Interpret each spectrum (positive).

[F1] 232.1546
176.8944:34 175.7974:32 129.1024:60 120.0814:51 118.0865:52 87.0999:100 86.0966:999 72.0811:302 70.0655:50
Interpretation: Main product ions: 120.0814 C8H10N+, 118.0865 C5H12NO2+, 86.0966 C5H12N+, 72.0811 C4H10N+. The ion is C11H22NO4+. (p = 1.00). RT = 0.9 min

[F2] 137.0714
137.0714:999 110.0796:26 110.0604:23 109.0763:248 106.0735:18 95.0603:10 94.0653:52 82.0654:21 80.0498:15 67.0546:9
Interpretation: Fragments: 110.0604 C6H8NO+, 109.0763 C6H9N2+, 94.0653 C6H8N+, 82.0654 C5H8N+. The ion is C7H9N2O+. (p = 1.00). RT = 0.9 min

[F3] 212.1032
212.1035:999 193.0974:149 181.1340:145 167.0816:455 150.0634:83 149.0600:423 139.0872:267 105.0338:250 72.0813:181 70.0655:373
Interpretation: C9H14N3O3+; most likely C9H13N3O3 as [M+H]+. No structure assigned. (p = 0.84). RT = 0.9 min

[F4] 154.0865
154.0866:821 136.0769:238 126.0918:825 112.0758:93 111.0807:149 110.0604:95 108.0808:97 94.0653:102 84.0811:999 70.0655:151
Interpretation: Peaks explained: 136.0769 C8H10NO+, 126.0918 C7H12NO+, 84.0811 C5H10N+. The ion is C8H12NO2+. (p = 0.99). RT = 0.9 min

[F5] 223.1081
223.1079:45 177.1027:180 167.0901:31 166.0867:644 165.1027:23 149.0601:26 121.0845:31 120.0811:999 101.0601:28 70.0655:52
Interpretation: Neutral losses: CH2O2 (formic acid (or H2O + CO)) to 177.1027. Characteristic ions: 120.0811 phenylalanine immonium. Glycyl-L-phenylalanine, C11H14N2O3, [M+H]+, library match (level 2). SMILES NCC(=O)NC(Cc1ccccc1)C(=O)O. Belongs to Organic acids and derivatives / Carboxylic acids and derivatives. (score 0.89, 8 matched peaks). RT = 0.9 min

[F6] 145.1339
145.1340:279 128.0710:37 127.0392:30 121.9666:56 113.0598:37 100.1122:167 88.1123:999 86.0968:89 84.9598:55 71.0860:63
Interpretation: Main product ions: 100.1122 C6H14N+, 88.1123 C5H14N+, 86.0968 C5H12N+, 71.0860 C5H11+. C7H17N2O+; most likely C7H16N2O as [M+H]+. No structure assigned. Class: Carboxylic acids and derivatives. (p = 0.96). RT = 0.9 min

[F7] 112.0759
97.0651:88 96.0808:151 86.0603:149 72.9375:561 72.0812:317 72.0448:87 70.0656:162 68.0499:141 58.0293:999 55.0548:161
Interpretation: Peaks explained: 70.0656 C4H8N+, 58.0293 C2H4NO+, 55.0548 C4H7+. The ion is C6H10NO+. (p = 1.00). RT = 0.9 min

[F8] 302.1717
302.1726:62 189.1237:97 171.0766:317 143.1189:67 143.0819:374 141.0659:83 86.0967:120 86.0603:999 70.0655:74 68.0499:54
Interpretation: Assigned ions: 143.0819 C6H11N2O2+, 86.0603 C4H8NO+. C13H24N3O5+; most likely C13H23N3O5 as [M+H]+. No structure assigned. Class: Carboxylic acids and derivatives. (p = 0.98). RT = 1.0 min.
Possible structures for C13H23N3O5 [M+H]+ (probability): CC(C)CC(NC(=O)CNC(=O)C1CC(O)CN1)C(=O)O (in silico) 10%; CCC(C)C(NC(=O)CNC(=O)C1CC(O)CN1)C(=O)O (in silico) 6%; other 84%

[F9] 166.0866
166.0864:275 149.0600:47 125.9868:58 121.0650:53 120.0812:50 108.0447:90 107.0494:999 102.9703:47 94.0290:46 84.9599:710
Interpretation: Main product ions: 149.0600 C9H9O2+, 121.0650 C8H9O+, 120.0812 C8H10N+, 108.0447 C6H6NO+, 107.0494 C7H7O+, 94.0290 C5H4NO+. The ion is C9H12NO2+. (p = 0.99). RT = 1.0 min

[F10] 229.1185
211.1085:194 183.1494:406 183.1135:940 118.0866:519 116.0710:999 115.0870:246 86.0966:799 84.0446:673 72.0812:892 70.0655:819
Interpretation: Neutral losses: CH2O2 (formic acid (or H2O + CO)) to 183.1135. Marker ions: 72.0812 valine immonium. Level 3: C10H16N2O4 | [M+H]+ | Pyroglutamylvaline or isomer | CC(C)C(NC(=O)C1CCC(=O)N1)C(=O)O. Class: Organic acids and derivatives / Carboxylic acids and derivatives. RT = 1.0 min

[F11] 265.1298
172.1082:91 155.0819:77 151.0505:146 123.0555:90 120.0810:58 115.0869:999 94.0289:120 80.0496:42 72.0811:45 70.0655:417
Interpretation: Peaks explained: 151.0505 C7H7N2O2+, 115.0869 C5H11N2O+, 70.0655 C4H8N+. C12H17N4O3+; most likely C12H16N4O3 as [M+H]+. No structure assigned. Class: Carboxylic acids and derivatives. (p = 0.97). RT = 1.0 min

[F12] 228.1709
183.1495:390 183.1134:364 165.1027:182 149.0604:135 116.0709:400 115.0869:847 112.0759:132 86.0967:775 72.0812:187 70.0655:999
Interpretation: Assigned ions: 183.1495 C10H19N2O+, 183.1134 C9H15N2O2+, 116.0709 C5H10NO2+, 115.0869 C5H11N2O+, 86.0967 C5H12N+, 70.0655 C4H8N+. The ion is C11H22N3O2+. (p = 0.97). RT = 1.0 min

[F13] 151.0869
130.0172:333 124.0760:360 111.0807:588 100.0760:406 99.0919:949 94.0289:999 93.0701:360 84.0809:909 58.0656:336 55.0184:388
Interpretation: Peaks explained: 94.0289 C5H4NO+, 84.0809 C5H10N+. The ion is C8H11N2O+. (p = 0.98). RT = 1.0 min

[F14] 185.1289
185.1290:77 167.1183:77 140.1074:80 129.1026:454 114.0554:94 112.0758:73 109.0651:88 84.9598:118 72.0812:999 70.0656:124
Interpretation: Peaks explained: 140.1074 C8H14NO+, 129.1026 C6H13N2O+, 114.0554 C5H8NO2+, 109.0651 C7H9O+, 72.0812 C4H10N+, 70.0656 C4H8N+. The ion is C9H17N2O2+. (p = 0.99). RT = 1.1 min

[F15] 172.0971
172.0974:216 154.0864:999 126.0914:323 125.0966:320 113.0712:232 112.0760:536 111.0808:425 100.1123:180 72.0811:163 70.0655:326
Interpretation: Fragments: 154.0864 C8H12NO2+, 126.0914 C7H12NO+, 112.0760 C6H10NO+, 111.0808 C7H11O+, 100.1123 C6H14N+, 70.0655 C4H8N+. C8H14NO3+; most likely C8H13NO3 as [M+H]+. No structure assigned. (p = 0.94). RT = 1.1 min

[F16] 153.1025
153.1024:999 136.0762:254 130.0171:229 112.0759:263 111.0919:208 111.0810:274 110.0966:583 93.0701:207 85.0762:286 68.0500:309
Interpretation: Assigned ions: 136.0762 C8H10NO+, 112.0759 C6H10NO+, 111.0810 C7H11O+, 110.0966 C7H12N+, 85.0762 C4H9N2+, 68.0500 C4H6N+. The ion is C8H13N2O+. (p = 0.99). RT = 1.2 min

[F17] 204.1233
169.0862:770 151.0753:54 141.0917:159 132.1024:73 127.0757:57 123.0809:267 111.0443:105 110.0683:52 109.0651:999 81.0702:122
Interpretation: Fragment formulas: 169.0862 C9H13O3+, 141.0917 C8H13O2+, 123.0809 C8H11O+, 111.0443 C6H7O2+, 109.0651 C7H9O+, 81.0702 C6H9+. The ion is C9H18NO4+. Class: Lactones. (p = 1.00). RT = 1.2 min

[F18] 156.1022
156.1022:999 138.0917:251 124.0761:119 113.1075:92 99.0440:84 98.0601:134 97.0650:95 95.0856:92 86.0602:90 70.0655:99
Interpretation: Main product ions: 138.0917 C8H12NO+, 124.0761 C7H10NO+, 98.0601 C5H8NO+, 70.0655 C4H8N+. The ion is C8H14NO2+. (p = 1.00). RT = 1.2 min

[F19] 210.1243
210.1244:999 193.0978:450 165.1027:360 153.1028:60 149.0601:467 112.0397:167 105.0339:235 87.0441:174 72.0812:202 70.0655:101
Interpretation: Fragment formulas: 193.0978 C10H13N2O2+, 165.1027 C9H13N2O+, 149.0601 C9H9O2+, 105.0339 C7H5O+. The ion is C10H16N3O2+. (p = 0.97). RT = 1.2 min

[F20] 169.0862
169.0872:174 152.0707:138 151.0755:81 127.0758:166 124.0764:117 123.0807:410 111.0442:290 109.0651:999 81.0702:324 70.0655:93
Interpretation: C9H13O3+; most likely C9H12O3 as [M+H]+. No structure assigned. (p = 0.92). RT = 1.2 min.
Possible structures for C9H12O3 [M+H]+ (probability): 3-methyl-2-(3-oxobutyl)-2H-furan-5-one, CC(=O)CCC1OC(=O)C=C1C 22%; 3,5-dimethyl-5-(2-oxopropyl)furan-2-one, CC(=O)CC1(C)C=C(C)C(=O)O1 10%; CC(=O)CCC1=C(C)COC1=O (in silico) 5%; other 63%

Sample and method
Organism: Homo sapiens
Mass spectrometer: Q Exactive
Treatment: hydrogen peroxide bleaching
Material: tooth crown (enamel and dentin)
Method: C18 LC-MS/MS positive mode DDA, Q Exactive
Title: phase 3 300 human teeth samples
Repository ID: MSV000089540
